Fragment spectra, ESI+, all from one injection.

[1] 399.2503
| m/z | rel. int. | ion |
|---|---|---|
| 55.0550 | 199 | C4H7+ |
| 57.0707 | 509 | C4H9+ (piece *CCCC) |
| 59.0499 | 45 | C3H7O+ |
| 83.0861 | 249 | C6H11+ |
| 98.9846 | 119 | H4O4P+ |
| 101.0965 | 391 | C6H13O+ (piece *CCOCCCC) |
| 125.0000 | 50 | C2H6O4P+ |
| 142.1228 | 35 |  |
| 143.0105 | 132 | C2H8O5P+ |
| 199.0730 | 999 | C6H16O5P+ |
| 216.0136 | 26 |  |
| 216.0268 | 31 |  |
| 225.0884 | 20 |  |
| 243.0992 | 35 |  |
| 299.1617 | 612 | C12H28O6P+ (piece *OP(=O)(OCCOCCCC)OCCOCCCC) |
| 399.2506 | 183 | precursor |
Best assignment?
Tri(butoxyethyl)phosphate, CCCCOCCOP(=O)(OCCOCCCC)OCCOCCCC; C18H39O7P, [M+H]+. No standard was run. (p = 0.97). Observed at 602 s.
Possible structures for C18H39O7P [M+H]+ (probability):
- Tri(butoxyethyl)phosphate, CCCCOCCOP(=O)(OCCOCCCC)OCCOCCCC, p=97%
- not listed, p=3%

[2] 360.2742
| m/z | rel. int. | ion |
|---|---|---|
| 81.0705 | 237 | C6H9+ |
| 95.0861 | 301 | C7H11+ |
| 105.0338 | 180 | C7H5O+ |
| 109.1016 | 999 | C8H13+ |
| 123.1170 | 225 | C9H15+ |
| 137.0961 | 148 | C9H13O+ |
| 163.0754 | 517 | C10H11O2+ |
| 173.1172 | 398 | C9H17O3+ |
| 187.1328 | 182 | C10H19O3+ |
| 215.1796 | 211 | C16H23+ |
| 233.1901 | 256 | C16H25O+ |
| 251.2006 | 161 | C16H27O2+ |
| 261.1851 | 146 | C17H25O2+ (C2H13NO3 lost) |
| 265.2162 | 897 | C17H29O2+ (C2H9NO3 lost) |
| 279.1957 | 188 | C17H27O3+ (C2H11NO2 lost) |
| 293.2112 | 172 | C18H29O3+ (CH9NO2 lost) |
| 311.2217 | 673 | C18H31O4+ (CH7NO lost) |
| 343.2481 | 141 | C19H35O5+ (NH3 lost) |
What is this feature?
The ion is C19H38NO5+. (p = 1.00). Observed at 603 s.

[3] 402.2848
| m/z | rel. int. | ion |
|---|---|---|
| 95.0496 | 36 |  |
| 95.0860 | 22 |  |
| 109.0651 | 21 |  |
| 123.0805 | 20 |  |
| 215.8534 | 96 |  |
| 219.1746 | 30 |  |
| 261.1850 | 217 |  |
| 275.2006 | 80 | C18H27O2+ |
| 279.1954 | 64 |  |
| 293.2109 | 236 | C18H29O3+ |
| 303.1953 | 999 | C19H27O3+ (C2H13NO3 lost) |
| 307.2267 | 26 |  |
| 321.2060 | 127 | C19H29O4+ (C2H11NO2 lost) |
| 335.2216 | 541 | C20H31O4+ (CH9NO2 lost) |
| 353.2323 | 82 | C20H33O5+ (CH7NO lost) |
| 367.2479 | 97 | C21H35O5+ (H2O + NH3 lost) |
| 371.2436 | 20 |  |
Annotation?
Ion C21H40NO6+, likely [M+NH4]+ of C21H36O6; structure open. (p = 0.99). Observed at 607 s.

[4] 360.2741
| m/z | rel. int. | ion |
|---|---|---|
| 81.0705 | 244 | C6H9+ |
| 95.0860 | 264 | C7H11+ |
| 109.1016 | 210 | C8H13+ |
| 121.1015 | 135 | C9H13+ |
| 123.1170 | 132 | C9H15+ |
| 133.1013 | 114 | C10H13+ |
| 135.1169 | 200 | C10H15+ |
| 137.0962 | 97 | C9H13O+ |
| 151.1118 | 125 | C10H15O+ |
| 215.1795 | 476 | C16H23+ |
| 217.1950 | 96 | C16H25+ |
| 233.1900 | 437 | C16H25O+ |
| 235.2054 | 142 | C16H27O+ |
| 261.1850 | 224 | C17H25O2+ (C2H13NO3 lost) |
| 265.2162 | 999 | C17H29O2+ (C2H9NO3 lost) |
| 267.2315 | 117 | C17H31O2+ (C2H7NO3 lost) |
| 279.1953 | 346 | C17H27O3+ (C2H11NO2 lost) |
| 311.2215 | 300 | C18H31O4+ (CH7NO lost) |
What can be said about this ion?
The ion is C19H38NO5+. (p = 0.99). Observed at 609 s.

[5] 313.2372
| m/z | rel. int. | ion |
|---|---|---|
| 69.0706 | 96 | C5H9+ |
| 81.0705 | 84 | C6H9+ |
| 83.0862 | 79 | C6H11+ |
| 91.0548 | 999 | C7H7+ |
| 95.0860 | 122 | C7H11+ |
| 109.1016 | 88 | C8H13+ |
| 147.1169 | 76 | C11H15+ |
| 149.0234 | 370 |  |
| 203.1796 | 100 | C15H23+ |
| 215.7462 | 85 |  |
| 217.1950 | 85 | C16H25+ (C2H8O4 lost) |
| 221.1899 | 76 | C15H25O+ (C3H8O3 lost) |
| 235.2057 | 117 | C16H27O+ (C2H6O3 lost) |
| 249.1850 | 234 | C16H25O2+ (C2H8O2 lost) |
| 263.2006 | 491 | C17H27O2+ (CH6O2 lost) |
| 281.2112 | 125 | C17H29O3+ (CH4O lost) |
| 299.2219 | 152 | C17H31O4+ (CH2 lost) |
| 313.2362 | 160 | precursor |
Best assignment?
The ion is C18H33O4+. (p = 1.00). Observed at 609 s.

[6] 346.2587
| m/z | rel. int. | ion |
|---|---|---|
| 81.0705 | 138 | C6H9+ |
| 95.0860 | 146 | C7H11+ |
| 109.1015 | 179 | C8H13+ |
| 111.0444 | 97 | C6H7O2+ |
| 121.1013 | 95 | C9H13+ |
| 123.1169 | 94 | C9H15+ |
| 133.1012 | 86 | C10H13+ |
| 135.1170 | 83 | C10H15+ |
| 201.1639 | 133 | C15H21+ |
| 209.1901 | 226 | C14H25O+ |
| 219.1743 | 216 | C15H23O+ |
| 237.1849 | 537 | C15H25O2+ |
| 247.1692 | 220 | C16H23O2+ (C2H13NO3 lost) |
| 251.2005 | 158 | C16H27O2+ (C2H9NO3 lost) |
| 265.1798 | 549 | C16H25O3+ (C2H11NO2 lost) |
| 269.2111 | 206 | C16H29O3+ (C2H7NO2 lost) |
| 283.1903 | 999 | C16H27O4+ (C2H9NO lost) |
| 297.2058 | 545 | C17H29O4+ (CH7NO lost) |
What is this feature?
The ion is C18H36NO5+. (p = 1.00). Observed at 610 s.

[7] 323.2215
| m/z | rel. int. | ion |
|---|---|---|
| 69.0706 | 136 | C5H9+ |
| 81.0705 | 205 | C6H9+ |
| 83.0861 | 137 | C6H11+ |
| 93.0703 | 128 | C7H9+ |
| 95.0861 | 270 | C7H11+ |
| 107.0860 | 170 | C8H11+ |
| 109.1015 | 238 | C8H13+ |
| 119.0859 | 129 | C9H11+ |
| 121.1016 | 165 | C9H13+ |
| 123.1171 | 128 | C9H15+ |
| 147.1168 | 123 | C11H15+ |
| 216.7607 | 330 |  |
| 245.1901 | 123 | C17H25O+ (C2H6O3 lost) |
| 263.2009 | 192 | C17H27O2+ (C2H4O2 lost) |
| 273.1848 | 268 | C18H25O2+ (CH6O2 lost) |
| 291.1954 | 999 | C18H27O3+ (CH4O lost) |
| 305.2105 | 136 |  |
| 323.2219 | 607 | precursor |
Annotation?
The ion is C19H31O4+. (p = 1.00). Observed at 610 s.

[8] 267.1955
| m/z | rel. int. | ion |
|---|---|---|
| 69.0706 | 241 | C5H9+ |
| 81.0705 | 445 | C6H9+ |
| 83.0861 | 317 | C6H11+ |
| 93.0704 | 363 | C7H9+ |
| 95.0860 | 440 | C7H11+ |
| 97.1017 | 280 | C7H13+ |
| 107.0859 | 377 | C8H11+ |
| 109.0652 | 492 | C7H9O+ |
| 109.1016 | 342 | C8H13+ |
| 121.1014 | 600 | C9H13+ |
| 133.1013 | 352 | C10H13+ |
| 135.1169 | 259 | C10H15+ |
| 147.1169 | 323 | C11H15+ |
| 179.1431 | 246 | C12H19O+ (C4H8O2 lost) |
| 203.1797 | 265 | C15H23+ (CH2O2 + H2O lost) |
| 235.1693 | 999 | C15H23O2+ (CH4O lost) |
| 249.1850 | 430 | C16H25O2+ (H2O lost) |
| 267.1956 | 457 | precursor |
What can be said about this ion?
The ion is C16H27O3+. May be an in-source fragment. (p = 0.99). Observed at 611 s.

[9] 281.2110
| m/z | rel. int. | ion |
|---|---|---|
| 69.0706 | 155 | C5H9+ |
| 81.0705 | 207 | C6H9+ |
| 83.0861 | 174 | C6H11+ |
| 95.0860 | 215 | C7H11+ |
| 107.0859 | 144 | C8H11+ |
| 109.1016 | 201 | C8H13+ |
| 119.0858 | 192 | C9H11+ |
| 121.1015 | 177 | C9H13+ |
| 123.1171 | 125 | C9H15+ |
| 133.1013 | 317 | C10H13+ |
| 137.0963 | 128 |  |
| 147.1169 | 182 | C11H15+ |
| 203.1795 | 448 | C15H23+ (C2H6O3 lost) |
| 221.1900 | 197 | C15H25O+ (C2H4O2 lost) |
| 231.1744 | 232 | C16H23O+ (CH6O2 lost) |
| 249.1850 | 999 | C16H25O2+ (CH4O lost) |
| 263.2004 | 262 | C17H27O2+ (H2O lost) |
| 281.2112 | 432 | precursor |
Annotation?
Level 3: related to the [M+H]+ ion of Methyl jasmonate, CCC=CCC1C(=O)CCC1CC(=O)OC, with +C4H8 (+56.0626 Da). Ion C17H29O3+, neutral C17H28O3. The link is tentative. Observed at 611 s.

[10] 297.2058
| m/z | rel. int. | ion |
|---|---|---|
| 81.0705 | 121 | C6H9+ |
| 83.0498 | 80 | C5H7O+ |
| 83.0861 | 68 | C6H11+ |
| 93.0704 | 84 | C7H9+ |
| 95.0860 | 194 | C7H11+ |
| 107.0859 | 90 | C8H11+ |
| 109.1015 | 116 | C8H13+ |
| 111.0444 | 378 | C6H7O2+ |
| 121.1014 | 122 | C9H13+ |
| 135.1169 | 100 | C10H15+ |
| 191.1794 | 100 | C14H23+ |
| 201.1638 | 82 | C15H21+ (C2H8O4 lost) |
| 209.1900 | 548 | C14H25O+ (C3H4O3 lost) |
| 219.1744 | 89 | C15H23O+ (C2H6O3 lost) |
| 237.1849 | 264 | C15H25O2+ (C2H4O2 lost) |
| 247.1693 | 101 | C16H23O2+ (CH6O2 lost) |
| 265.1798 | 546 | C16H25O3+ (CH4O lost) |
| 283.1903 | 999 | C16H27O4+ (CH2 lost) |
What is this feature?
The ion is C17H29O4+. (p = 0.97). Observed at 612 s.

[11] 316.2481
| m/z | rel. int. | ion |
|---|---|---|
| 95.0860 | 137 | C7H11+ |
| 133.1011 | 109 | C10H13+ |
| 141.0910 | 114 | C8H13O2+ |
| 157.1012 | 127 | C12H13+ |
| 158.1047 | 117 |  |
| 187.0966 | 106 | C9H15O4+ |
| 203.1797 | 189 | C15H23+ |
| 215.8722 | 355 |  |
| 215.8854 | 701 |  |
| 221.1902 | 286 | C15H25O+ (C2H9NO3 lost) |
| 231.1745 | 148 | C16H23O+ (CH11NO3 lost) |
| 249.1850 | 999 | C16H25O2+ (CH9NO2 lost) |
| 267.1952 | 352 | C16H27O3+ (CH7NO lost) |
| 281.2112 | 768 | C17H29O3+ (H2O + NH3 lost) |
| 284.1722 | 173 |  |
| 284.1940 | 223 |  |
| 285.2054 | 401 |  |
| 299.2216 | 180 | C17H31O4+ (NH3 lost) |
What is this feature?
Ion C17H34NO4+, likely [M+NH4]+ of C17H30O4; structure open. (p = 0.98). Observed at 612 s.

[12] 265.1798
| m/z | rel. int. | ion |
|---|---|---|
| 67.0549 | 713 | C5H7+ |
| 81.0705 | 756 | C6H9+ |
| 83.0497 | 309 | C5H7O+ |
| 93.0704 | 293 | C7H9+ |
| 95.0860 | 999 | C7H11+ |
| 107.0859 | 259 | C8H11+ |
| 109.1015 | 533 | C8H13+ |
| 111.0444 | 827 | C6H7O2+ |
| 121.1014 | 354 | C9H13+ |
| 123.1170 | 205 | C9H15+ |
| 133.1013 | 237 | C10H13+ |
| 135.1169 | 317 | C10H15+ |
| 149.1326 | 187 | C11H17+ |
| 191.1795 | 192 | C14H23+ (C2H2O3 lost) |
| 209.1900 | 583 | C14H25O+ (C2O2 lost) |
| 215.1796 | 193 |  |
| 237.1848 | 250 | C15H25O2+ (CO lost) |
| 265.1801 | 835 | precursor |
Identity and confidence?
The ion is C16H25O3+. (p = 0.99). Observed at 613 s.

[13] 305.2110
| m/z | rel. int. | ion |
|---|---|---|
| 81.0705 | 40 | C6H9+ |
| 93.0704 | 50 | C7H9+ |
| 95.0861 | 51 | C7H11+ |
| 105.0703 | 43 | C8H9+ |
| 107.0859 | 57 | C8H11+ |
| 119.0858 | 63 | C9H11+ |
| 131.0856 | 44 | C10H11+ |
| 133.1013 | 80 | C10H13+ |
| 137.0598 | 97 | C8H9O2+ |
| 145.1012 | 69 | C11H13+ |
| 157.1013 | 43 | C12H13+ |
| 161.0961 | 293 | C11H13O+ |
| 175.1118 | 49 | C12H15O+ |
| 227.1793 | 56 | C17H23+ (C2H6O3 lost) |
| 245.1900 | 154 | C17H25O+ (C2H4O2 lost) |
| 255.1744 | 71 | C18H23O+ (CH6O2 lost) |
| 273.1848 | 999 | C18H25O2+ (CH4O lost) |
| 305.2107 | 153 | precursor |
What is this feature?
The ion is C19H29O3+. (p = 1.00). Observed at 613 s.
Possible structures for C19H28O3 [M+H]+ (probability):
- CCC=CC=C1C(=O)C=CC1CCCCCCCC(=O)OC, p=21%
- not listed, p=79%

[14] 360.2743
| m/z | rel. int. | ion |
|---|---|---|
| 67.0549 | 139 | C5H7+ |
| 81.0705 | 203 | C6H9+ |
| 95.0860 | 247 | C7H11+ |
| 109.1015 | 166 | C8H13+ |
| 121.1014 | 133 | C9H13+ |
| 123.1171 | 127 | C9H15+ |
| 133.1013 | 124 | C10H13+ |
| 135.1169 | 155 | C10H15+ |
| 215.1795 | 317 | C16H23+ |
| 217.1951 | 93 | C16H25+ |
| 233.1900 | 287 | C16H25O+ |
| 235.2054 | 118 | C16H27O+ |
| 251.2008 | 108 | C16H27O2+ |
| 261.1849 | 217 | C17H25O2+ (C2H13NO3 lost) |
| 265.2162 | 999 | C17H29O2+ (C2H9NO3 lost) |
| 279.1957 | 232 | C17H27O3+ (C2H11NO2 lost) |
| 297.2060 | 216 | C17H29O4+ (C2H9NO lost) |
| 311.2216 | 349 | C18H31O4+ (CH7NO lost) |
What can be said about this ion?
The ion is C19H38NO5+. (p = 0.99). Observed at 614 s.

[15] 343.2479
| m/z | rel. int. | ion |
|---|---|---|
| 67.0550 | 349 | C5H7+ |
| 81.0705 | 578 | C6H9+ |
| 83.0862 | 273 | C6H11+ |
| 95.0861 | 810 | C7H11+ |
| 109.1016 | 577 | C8H13+ |
| 121.1015 | 393 | C9H13+ |
| 123.1170 | 267 | C9H15+ |
| 133.1013 | 316 | C10H13+ |
| 135.1168 | 347 | C10H15+ |
| 149.1326 | 303 | C11H17+ |
| 215.1796 | 524 | C16H23+ |
| 233.1900 | 504 | C16H25O+ |
| 251.2009 | 279 | C16H27O2+ (C3H8O3 lost) |
| 261.1848 | 635 | C17H25O2+ (C2H10O3 lost) |
| 265.2163 | 999 | C17H29O2+ (C2H6O3 lost) |
| 279.1955 | 650 | C17H27O3+ (C2H8O2 lost) |
| 297.2059 | 550 | C17H29O4+ (C2H6O lost) |
| 311.2214 | 444 | C18H31O4+ (CH4O lost) |
What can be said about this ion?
Ion C19H35O5+, likely [M+H]+ of C19H34O5; structure open. Likely class: Fatty Acyls. (p = 0.93). Observed at 615 s.

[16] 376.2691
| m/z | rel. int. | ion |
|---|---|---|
| 83.0862 | 297 | C6H11+ |
| 97.1017 | 292 | C7H13+ |
| 107.0860 | 97 | C8H11+ |
| 111.0809 | 212 | C7H11O+ |
| 125.0963 | 516 | C8H13O+ |
| 135.0805 | 107 | C9H11O+ |
| 139.0754 | 137 | C8H11O2+ |
| 139.1119 | 143 | C9H15O+ |
| 143.1068 | 89 | C8H15O2+ |
| 153.0911 | 119 | C9H13O2+ |
| 157.0861 | 114 | C8H13O3+ |
| 157.1224 | 100 | C9H17O2+ |
| 189.1122 | 744 | C9H17O4+ |
| 203.1279 | 999 | C10H19O4+ |
| 217.1435 | 276 | C11H21O4+ |
| 335.2195 | 89 |  |
| 345.2272 | 352 | C18H33O6+ (CH5N lost) |
| 359.2430 | 98 | C19H35O6+ (NH3 lost) |
What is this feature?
Ion C19H38NO6+, likely [M+NH4]+ of C19H34O6; structure open. (p = 0.88). Observed at 615 s.

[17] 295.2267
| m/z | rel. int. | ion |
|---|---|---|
| 69.0706 | 149 | C5H9+ |
| 71.0862 | 180 | C5H11+ |
| 81.0705 | 189 | C6H9+ |
| 93.0704 | 159 | C7H9+ |
| 95.0860 | 234 | C7H11+ |
| 99.0810 | 170 | C6H11O+ |
| 107.0860 | 130 | C8H11+ |
| 109.1015 | 182 | C8H13+ |
| 121.1015 | 142 | C9H13+ |
| 133.1013 | 136 | C10H13+ |
| 135.1169 | 134 | C10H15+ |
| 147.1168 | 150 | C11H15+ |
| 161.1324 | 146 | C12H17+ |
| 235.2056 | 194 | C16H27O+ (C2H4O2 lost) |
| 245.1901 | 141 | C17H25O+ (CH6O2 lost) |
| 263.2006 | 999 | C17H27O2+ (CH4O lost) |
| 277.2163 | 539 | C18H29O2+ (H2O lost) |
| 295.2265 | 681 | precursor |
Best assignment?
The ion is C18H31O3+. (p = 1.00). Observed at 617 s.

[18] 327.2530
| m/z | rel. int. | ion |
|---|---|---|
| 69.0706 | 302 | C5H9+ |
| 81.0705 | 278 | C6H9+ |
| 83.0862 | 270 | C6H11+ |
| 93.0704 | 168 | C7H9+ |
| 95.0860 | 311 | C7H11+ |
| 97.1017 | 278 | C7H13+ |
| 107.0859 | 216 | C8H11+ |
| 109.1016 | 243 | C8H13+ |
| 121.1013 | 205 | C9H13+ |
| 125.0963 | 198 | C8H13O+ |
| 135.1170 | 209 | C10H15+ |
| 165.1274 | 180 | C11H17O+ |
| 249.2211 | 196 |  |
| 277.2162 | 999 | C18H29O2+ (CH6O2 lost) |
| 295.1693 | 168 |  |
| 295.2270 | 359 | C18H31O3+ (CH4O lost) |
| 309.2422 | 342 |  |
| 327.2505 | 700 | precursor |
Identity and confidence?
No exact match. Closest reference: FA 18:1;O methyl ester ([M+H-H2O]+ 295.2632), shifted by +31.9898 (+O2). That gives C19H35O4+. Treat the relationship as a lead only. Observed at 617 s.

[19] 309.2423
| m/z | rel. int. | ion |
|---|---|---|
| 81.0705 | 203 | C6H9+ |
| 83.0861 | 140 | C6H11+ |
| 93.0704 | 163 | C7H9+ |
| 95.0860 | 199 | C7H11+ |
| 107.0859 | 190 | C8H11+ |
| 109.1016 | 179 | C8H13+ |
| 121.1014 | 177 | C9H13+ |
| 135.1170 | 167 | C10H15+ |
| 137.0598 | 286 | C8H9O2+ |
| 165.1275 | 224 | C11H17O+ |
| 179.1068 | 193 | C11H15O2+ |
| 193.1224 | 573 | C12H17O2+ |
| 216.0987 | 147 |  |
| 249.1850 | 143 | C16H25O2+ (C3H8O lost) |
| 277.1799 | 599 |  |
| 277.2162 | 999 | C18H29O2+ (CH4O lost) |
| 295.1903 | 142 |  |
| 309.2423 | 621 | precursor |
Which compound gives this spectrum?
The ion is C19H33O3+. (p = 1.00). Observed at 618 s.

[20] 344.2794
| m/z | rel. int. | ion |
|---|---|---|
| 81.0705 | 183 | C6H9+ |
| 83.0862 | 186 | C6H11+ |
| 95.0860 | 159 | C7H11+ |
| 97.1018 | 188 | C7H13+ |
| 99.0809 | 150 | C6H11O+ |
| 109.1015 | 139 | C8H13+ |
| 125.0964 | 180 | C8H13O+ |
| 149.1327 | 127 | C11H17+ |
| 165.1278 | 117 | C11H17O+ |
| 203.1278 | 201 | C10H19O4+ |
| 267.2318 | 164 | C17H31O2+ (C2H7NO2 lost) |
| 270.1571 | 296 |  |
| 277.2163 | 999 | C18H29O2+ (CH9NO2 lost) |
| 295.2269 | 604 | C18H31O3+ (CH7NO lost) |
| 303.1932 | 300 |  |
| 309.2422 | 570 | C19H33O3+ (H2O + NH3 lost) |
| 312.1676 | 507 |  |
| 313.2375 | 155 | C18H33O4+ (CH5N lost) |
Annotation?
The ion is C19H38NO4+. (p = 1.00). Observed at 618 s.

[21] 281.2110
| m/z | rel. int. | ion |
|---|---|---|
| 69.0706 | 180 | C5H9+ |
| 81.0705 | 179 | C6H9+ |
| 83.0861 | 182 | C6H11+ |
| 95.0860 | 226 | C7H11+ |
| 97.1016 | 145 | C7H13+ |
| 109.1015 | 147 | C8H13+ |
| 119.0858 | 275 | C9H11+ |
| 121.1015 | 147 | C9H13+ |
| 133.1013 | 225 | C10H13+ |
| 137.0961 | 200 | C9H13O+ |
| 165.0912 | 260 | C10H13O2+ |
| 203.1796 | 272 | C15H23+ (C2H6O3 lost) |
| 216.2241 | 213 |  |
| 231.1744 | 167 | C16H23O+ (CH6O2 lost) |
| 235.2058 | 239 | C16H27O+ (CH2O2 lost) |
| 249.1850 | 809 | C16H25O2+ (CH4O lost) |
| 263.2006 | 999 | C17H27O2+ (H2O lost) |
| 281.2111 | 639 | precursor |
Best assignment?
The ion is C17H29O3+. (p = 1.00). Observed at 618 s.

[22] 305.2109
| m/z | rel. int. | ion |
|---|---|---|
| 95.0860 | 57 | C7H11+ |
| 107.0859 | 50 | C8H11+ |
| 119.0858 | 62 | C9H11+ |
| 131.0856 | 51 | C10H11+ |
| 133.1013 | 99 | C10H13+ |
| 135.0805 | 49 | C9H11O+ |
| 137.0961 | 50 | C9H13O+ |
| 145.1012 | 66 | C11H13+ |
| 147.0804 | 58 | C10H11O+ |
| 149.0962 | 58 | C10H13O+ |
| 161.0961 | 161 | C11H13O+ |
| 175.1119 | 74 | C12H15O+ |
| 227.1794 | 54 | C17H23+ (C2H6O3 lost) |
| 237.1636 | 55 | C18H21+ (CH8O3 lost) |
| 245.1900 | 216 | C17H25O+ (C2H4O2 lost) |
| 255.1742 | 152 | C18H23O+ (CH6O2 lost) |
| 273.1848 | 999 | C18H25O2+ (CH4O lost) |
| 305.2109 | 286 | precursor |
Identity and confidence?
The ion is C19H29O3+. (p = 1.00). Observed at 619 s.

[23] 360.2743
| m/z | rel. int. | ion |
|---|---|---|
| 81.0705 | 26 |  |
| 95.0860 | 38 |  |
| 109.1016 | 27 |  |
| 113.0600 | 39 |  |
| 121.1013 | 23 |  |
| 125.0600 | 30 |  |
| 209.1901 | 174 | C14H25O+ |
| 215.1795 | 28 |  |
| 225.1639 | 33 |  |
| 233.1902 | 32 |  |
| 243.1742 | 27 |  |
| 251.2004 | 99 | C16H27O2+ |
| 261.1849 | 119 | C17H25O2+ (C2H13NO3 lost) |
| 279.1954 | 642 | C17H27O3+ (C2H11NO2 lost) |
| 283.2267 | 54 | C17H31O3+ (C2H7NO2 lost) |
| 297.2059 | 999 | C17H29O4+ (C2H9NO lost) |
| 311.2216 | 301 | C18H31O4+ (CH7NO lost) |
| 343.2480 | 28 |  |
Annotation?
The ion is C19H38NO5+. (p = 1.00). Observed at 621 s.

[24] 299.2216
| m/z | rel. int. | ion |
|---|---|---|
| 69.0707 | 318 | C5H9+ |
| 81.0704 | 364 | C6H9+ |
| 83.0861 | 353 | C6H11+ |
| 95.0861 | 475 | C7H11+ |
| 97.1017 | 262 | C7H13+ |
| 109.1016 | 394 | C8H13+ |
| 121.1015 | 377 | C9H13+ |
| 123.1172 | 283 | C9H15+ |
| 133.1013 | 404 | C10H13+ |
| 207.1745 | 443 | C14H23O+ (C3H8O3 lost) |
| 220.9717 | 348 |  |
| 235.1691 | 833 | C15H23O2+ (C2H8O2 lost) |
| 239.2007 | 999 | C15H27O2+ (C2H4O2 lost) |
| 249.1847 | 329 | C16H25O2+ (CH6O2 lost) |
| 263.2006 | 389 | C17H27O2+ (2 H2O lost) |
| 267.1953 | 613 | C16H27O3+ (CH4O lost) |
| 281.2122 | 305 | C17H29O3+ (H2O lost) |
| 299.2212 | 615 | precursor |
What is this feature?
The ion is C17H31O4+. (p = 1.00). Observed at 622 s.

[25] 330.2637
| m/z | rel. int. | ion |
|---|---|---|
| 57.0707 | 114 | C4H9+ |
| 69.0706 | 117 | C5H9+ |
| 81.0706 | 129 | C6H9+ |
| 95.0862 | 106 | C7H11+ |
| 97.1016 | 103 | C7H13+ |
| 109.1016 | 159 | C8H13+ |
| 123.1172 | 160 | C9H15+ |
| 217.1954 | 174 | C16H25+ |
| 227.1796 | 110 | C17H23+ |
| 235.2057 | 199 | C16H27O+ (C2H9NO3 lost) |
| 245.1900 | 200 | C17H25O+ (CH11NO3 lost) |
| 253.2161 | 106 | C16H29O2+ (C2H7NO2 lost) |
| 263.2007 | 999 | C17H27O2+ (CH9NO2 lost) |
| 280.2355 | 144 |  |
| 281.2111 | 310 | C17H29O3+ (CH7NO lost) |
| 295.2267 | 505 | C18H31O3+ (H2O + NH3 lost) |
| 299.2219 | 657 | C17H31O4+ (CH5N lost) |
| 313.2374 | 178 | C18H33O4+ (NH3 lost) |
Which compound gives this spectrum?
Ion C18H36NO4+, likely [M+NH4]+ of C18H32O4; structure open. (p = 0.95). Observed at 622 s.

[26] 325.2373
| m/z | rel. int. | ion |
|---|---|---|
| 57.0706 | 246 | C4H9+ |
| 67.0550 | 186 | C5H7+ |
| 81.0705 | 312 | C6H9+ |
| 93.0704 | 176 | C7H9+ |
| 95.0860 | 373 | C7H11+ |
| 97.1017 | 173 | C7H13+ |
| 107.0859 | 231 | C8H11+ |
| 109.1015 | 270 | C8H13+ |
| 121.1014 | 268 | C9H13+ |
| 133.1013 | 186 | C10H13+ |
| 153.0911 | 230 | C9H13O2+ |
| 167.1068 | 226 | C10H15O2+ |
| 215.1436 | 184 |  |
| 247.2057 | 249 | C17H27O+ (C2H6O3 lost) |
| 275.2006 | 747 | C18H27O2+ (CH6O2 lost) |
| 293.2111 | 999 | C18H29O3+ (CH4O lost) |
| 307.2267 | 201 | C19H31O3+ (H2O lost) |
| 325.2373 | 239 | precursor |
What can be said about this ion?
The ion is C19H33O4+. (p = 1.00). Observed at 624 s.

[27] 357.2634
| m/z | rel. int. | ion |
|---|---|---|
| 67.0549 | 218 | C5H7+ |
| 69.0706 | 135 | C5H9+ |
| 81.0705 | 445 | C6H9+ |
| 95.0860 | 465 | C7H11+ |
| 109.1015 | 458 | C8H13+ |
| 121.1014 | 205 | C9H13+ |
| 123.1170 | 257 | C9H15+ |
| 133.1013 | 159 | C10H13+ |
| 135.1169 | 207 | C10H15+ |
| 147.1168 | 140 | C11H15+ |
| 149.1325 | 131 | C11H17+ |
| 229.1951 | 275 | C17H25+ |
| 247.2056 | 337 | C17H27O+ |
| 265.2162 | 172 | C17H29O2+ (C3H8O3 lost) |
| 275.2005 | 620 | C18H27O2+ (C2H10O3 lost) |
| 279.2318 | 952 | C18H31O2+ (C2H6O3 lost) |
| 293.2109 | 999 | C18H29O3+ (C2H8O2 lost) |
| 325.2372 | 256 | C19H33O4+ (CH4O lost) |
Identity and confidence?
Ion C20H37O5+, likely [M+H]+ of C20H36O5; structure open. (p = 0.95). Observed at 625 s.

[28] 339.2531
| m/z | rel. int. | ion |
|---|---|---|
| 69.0706 | 345 | C5H9+ |
| 81.0705 | 233 | C6H9+ |
| 83.0862 | 331 | C6H11+ |
| 95.0861 | 317 | C7H11+ |
| 97.1017 | 373 | C7H13+ |
| 109.1016 | 332 | C8H13+ |
| 111.0444 | 360 | C6H7O2+ |
| 111.1173 | 182 | C8H15+ |
| 121.1014 | 200 | C9H13+ |
| 123.1171 | 171 | C9H15+ |
| 151.1118 | 206 | C10H15O+ |
| 216.8668 | 247 |  |
| 261.2213 | 307 | C18H29O+ (C2H6O3 lost) |
| 279.2318 | 999 | C18H31O2+ (C2H4O2 lost) |
| 289.2163 | 394 | C19H29O2+ (CH6O2 lost) |
| 307.2268 | 888 | C19H31O3+ (CH4O lost) |
| 325.2373 | 218 | C19H33O4+ (CH2 lost) |
| 339.2534 | 233 | precursor |
Best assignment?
The ion is C20H35O4+. (p = 1.00). Observed at 625 s.

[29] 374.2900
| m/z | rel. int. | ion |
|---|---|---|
| 81.0705 | 153 | C6H9+ |
| 95.0860 | 205 | C7H11+ |
| 109.1015 | 184 | C8H13+ |
| 121.1014 | 82 | C9H13+ |
| 123.1171 | 113 | C9H15+ |
| 135.1168 | 113 | C10H15+ |
| 165.1274 | 83 | C11H17O+ |
| 229.1951 | 172 | C17H25+ |
| 247.2057 | 253 | C17H27O+ |
| 249.2214 | 93 | C17H29O+ |
| 265.2167 | 89 | C17H29O2+ |
| 275.2006 | 325 | C18H27O2+ (C2H13NO3 lost) |
| 279.2318 | 999 | C18H31O2+ (C2H9NO3 lost) |
| 281.2476 | 83 | C18H33O2+ (C2H7NO3 lost) |
| 293.2110 | 493 | C18H29O3+ (C2H11NO2 lost) |
| 325.2373 | 395 | C19H33O4+ (CH7NO lost) |
| 343.2477 | 130 | C19H35O5+ (CH5N lost) |
| 357.2637 | 83 | C20H37O5+ (NH3 lost) |
Which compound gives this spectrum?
The ion is C20H40NO5+. (p = 1.00). Observed at 625 s.

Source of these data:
Source given for the study: environmental samples
Run details: material: algae extract 15% in marine DOM; extract: PPL solid-phase extraction; method: laboratory 8
Project: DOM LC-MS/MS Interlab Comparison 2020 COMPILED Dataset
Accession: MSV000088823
